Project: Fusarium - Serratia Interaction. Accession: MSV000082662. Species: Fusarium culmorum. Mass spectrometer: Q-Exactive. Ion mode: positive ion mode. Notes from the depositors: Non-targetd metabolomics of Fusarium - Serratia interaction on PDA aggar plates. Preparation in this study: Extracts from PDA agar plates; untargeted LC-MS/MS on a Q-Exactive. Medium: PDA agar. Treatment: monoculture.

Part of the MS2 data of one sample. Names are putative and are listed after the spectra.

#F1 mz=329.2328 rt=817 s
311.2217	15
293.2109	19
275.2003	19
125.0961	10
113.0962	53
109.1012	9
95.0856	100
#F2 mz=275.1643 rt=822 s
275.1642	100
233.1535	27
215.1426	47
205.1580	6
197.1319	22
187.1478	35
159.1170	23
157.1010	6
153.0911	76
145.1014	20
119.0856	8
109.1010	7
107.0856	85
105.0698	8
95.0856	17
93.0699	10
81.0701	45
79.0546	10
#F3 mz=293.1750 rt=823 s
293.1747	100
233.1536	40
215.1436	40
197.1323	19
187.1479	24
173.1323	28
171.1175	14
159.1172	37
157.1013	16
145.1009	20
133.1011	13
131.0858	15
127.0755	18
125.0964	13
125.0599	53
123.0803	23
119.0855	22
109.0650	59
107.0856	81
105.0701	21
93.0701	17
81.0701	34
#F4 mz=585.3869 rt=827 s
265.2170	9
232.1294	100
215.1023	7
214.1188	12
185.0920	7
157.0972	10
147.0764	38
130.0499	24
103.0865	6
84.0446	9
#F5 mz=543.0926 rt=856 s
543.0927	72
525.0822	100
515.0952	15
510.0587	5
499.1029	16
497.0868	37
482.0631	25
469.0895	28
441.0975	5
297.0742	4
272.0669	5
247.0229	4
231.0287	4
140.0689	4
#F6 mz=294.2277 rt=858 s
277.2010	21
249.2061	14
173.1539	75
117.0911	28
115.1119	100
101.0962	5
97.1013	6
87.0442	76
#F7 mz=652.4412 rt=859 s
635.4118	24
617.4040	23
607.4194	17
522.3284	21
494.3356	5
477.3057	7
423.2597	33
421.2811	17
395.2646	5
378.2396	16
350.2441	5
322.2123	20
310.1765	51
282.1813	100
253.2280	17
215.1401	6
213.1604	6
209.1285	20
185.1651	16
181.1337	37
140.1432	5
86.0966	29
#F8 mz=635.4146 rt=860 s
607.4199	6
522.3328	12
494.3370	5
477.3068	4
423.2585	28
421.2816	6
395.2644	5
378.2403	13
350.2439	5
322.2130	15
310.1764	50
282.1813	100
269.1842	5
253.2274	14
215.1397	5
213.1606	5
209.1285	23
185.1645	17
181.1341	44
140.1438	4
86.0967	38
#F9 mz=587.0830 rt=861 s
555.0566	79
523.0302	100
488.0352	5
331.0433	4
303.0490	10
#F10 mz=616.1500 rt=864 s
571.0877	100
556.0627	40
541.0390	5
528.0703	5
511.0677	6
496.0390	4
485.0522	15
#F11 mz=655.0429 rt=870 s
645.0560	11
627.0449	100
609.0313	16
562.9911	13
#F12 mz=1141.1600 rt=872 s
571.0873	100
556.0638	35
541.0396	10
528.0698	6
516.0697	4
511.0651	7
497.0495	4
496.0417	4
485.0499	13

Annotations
F1 (329.2328): Composition C18H33O5+; not identified further. (p = 0.97).
Annotated peaks: m/z 311.2217 C18H31O4+ | m/z 293.2109 C18H29O3+ | m/z 275.2003 C18H27O2+ | m/z 125.0961 C8H13O+ | m/z 113.0962 C7H13O+ | m/z 109.1012 C8H13+ | m/z 95.0856 C7H11+
F2 (275.1643): Composition C17H23O3+; not identified further.
Annotated peaks: m/z 275.1642 C17H23O3+ (precursor) | m/z 233.1535 C15H21O2+ | m/z 215.1426 C15H19O+ | m/z 205.1580 C14H21O+ | m/z 197.1319 C15H17+ | m/z 187.1478 C14H19+ | m/z 159.1170 C12H15+ | m/z 157.1010 C12H13+ | m/z 153.0911 C9H13O2+ | m/z 145.1014 C11H13+ | m/z 119.0856 C9H11+ | m/z 109.1010 C8H13+ | m/z 107.0856 C8H11+ | m/z 105.0698 C8H9+ | m/z 95.0856 C7H11+ | m/z 93.0699 C7H9+ | m/z 81.0701 C6H9+ | m/z 79.0546 C6H7+
F3 (293.1750): C17H25O4+; most likely C17H24O4 as [M+H]+. No structure assigned. (p = 0.82).
Ranked candidates for C17H24O4 [M+H]+: Trichodermin, CC(=O)OC1CC2OC3C=C(C)CCC3(C)C1(C)C21CO1, p=34% | isotrichodermin, CC(=O)OC1CC2(C)C3(C)CCC(C)=CC3OC1C21CO1, p=25% | something else, p=41%
Annotated peaks: m/z 293.1747 C17H25O4+ (precursor) | m/z 233.1536 C15H21O2+ | m/z 215.1436 C15H19O+ | m/z 197.1323 C15H17+ | m/z 187.1479 C14H19+ | m/z 173.1323 C13H17+ | m/z 171.1175 C13H15+ | m/z 159.1172 C12H15+ | m/z 157.1013 C12H13+ | m/z 145.1009 C11H13+ | m/z 133.1011 C10H13+ | m/z 131.0858 C10H11+ | m/z 127.0755 C7H11O2+ | m/z 125.0964 C8H13O+ | m/z 125.0599 C7H9O2+ | m/z 123.0803 C8H11O+ | m/z 119.0855 C9H11+ | m/z 109.0650 C7H9O+ | m/z 107.0856 C8H11+ | m/z 105.0701 C8H9+ | m/z 93.0701 C7H9+ | m/z 81.0701 C6H9+
F4 (585.3869): Composition C29H53N4O8+; not identified further. (p = 0.98).
Annotated peaks: m/z 265.2170 C17H29O2+ | m/z 232.1294 C9H18N3O4+ | m/z 215.1023 C9H15N2O4+ | m/z 214.1188 C9H16N3O3+ | m/z 185.0920 C8H13N2O3+ | m/z 157.0972 C7H13N2O2+ | m/z 147.0764 C5H11N2O3+ | m/z 130.0499 C5H8NO3+ | m/z 103.0865 C4H11N2O+ | m/z 84.0446 C4H6NO+
F5 (543.0926): Composition C29H19O11+; not identified further.
Annotated peaks: m/z 543.0927 C29H19O11+ (precursor) | m/z 525.0822 C29H17O10+ | m/z 515.0952 C28H19O10+ | m/z 499.1029 C28H19O9+ | m/z 497.0868 C28H17O9+ | m/z 482.0631 C27H14O9+• | m/z 441.0975 C26H17O7+ | m/z 247.0229 C12H7O6+ | m/z 231.0287 C12H7O5+
F6 (294.2277): C14H32NO5+; most likely C14H28O5 as [M+NH4]+. No structure assigned.
Ranked candidates for C14H28O5 [M+NH4]+: 2-[2-(2-butoxypropoxy)propoxy]propyl formate, CCCCOC(C)COC(C)COC(C)COC=O, p=9% | CCCCOCC(C)OCC(C)OCC(C)OC=O (in silico), p=7% | CCCCOCCCOCCCOCCCOC=O (in silico), p=3% | 2-[2-(2-butan-2-yloxypropoxy)propoxy]propyl formate, CCC(C)OC(C)COC(C)COC(C)COC=O, p=3% | something else, p=78%
Annotated peaks: m/z 277.2010 C14H29O5+ | m/z 249.2061 C13H29O4+ | m/z 173.1539 C10H21O2+ | m/z 117.0911 C6H13O2+ | m/z 115.1119 C7H15O+ | m/z 101.0962 C6H13O+ | m/z 97.1013 C7H13+ | m/z 87.0442 C4H7O2+
F7 (652.4412): C32H58N7O7+; most likely C32H54N6O7 as [M+NH4]+. No structure assigned. Likely class: Carboxylic acids and derivatives. (p = 0.98).
Annotated peaks: m/z 635.4118 C32H55N6O7+ | m/z 617.4040 C32H53N6O6+ | m/z 607.4194 C31H55N6O6+ | m/z 522.3284 C26H44N5O6+ | m/z 423.2597 C21H35N4O5+ | m/z 421.2811 C22H37N4O4+ | m/z 395.2646 C20H35N4O4+ | m/z 378.2396 C20H32N3O4+ | m/z 350.2441 C19H32N3O3+ | m/z 322.2123 C17H28N3O3+ | m/z 282.1813 C14H24N3O3+ | m/z 253.2280 C15H29N2O+ | m/z 215.1401 C10H19N2O3+ | m/z 213.1604 C11H21N2O2+ | m/z 209.1285 C11H17N2O2+ | m/z 185.1651 C10H21N2O+ | m/z 181.1337 C10H17N2O+ | m/z 140.1432 C9H18N+ | m/z 86.0966 C5H12N+
F8 (635.4146): C32H55N6O7+; most likely C32H54N6O7 as [M+H]+. No structure assigned. (p = 0.92).
Annotated peaks: m/z 607.4199 C31H55N6O6+ | m/z 522.3328 C31H44N3O4+ | m/z 494.3370 C30H44N3O3+ | m/z 477.3068 C25H41N4O5+ | m/z 421.2816 C22H37N4O4+ | m/z 395.2644 C20H35N4O4+ | m/z 350.2439 C19H32N3O3+ | m/z 322.2130 C17H28N3O3+ | m/z 310.1764 C15H24N3O4+ | m/z 282.1813 C14H24N3O3+ | m/z 253.2274 C15H29N2O+ | m/z 215.1397 C10H19N2O3+ | m/z 213.1606 C11H21N2O2+ | m/z 209.1285 C11H17N2O2+ | m/z 185.1645 C10H21N2O+ | m/z 181.1341 C10H17N2O+ | m/z 140.1438 C9H18N+ | m/z 86.0967 C5H12N+
F9 (587.0830): C30H19O13+; most likely C30H18O13 as [M+H]+. No structure assigned. (p = 0.91).
Annotated peaks: m/z 555.0566 C29H15O12+ | m/z 303.0490 C15H11O7+
F10 (616.1500): Unassigned.
F11 (655.0429): No confident match or formula.
F12 (1141.1600): Not annotated.
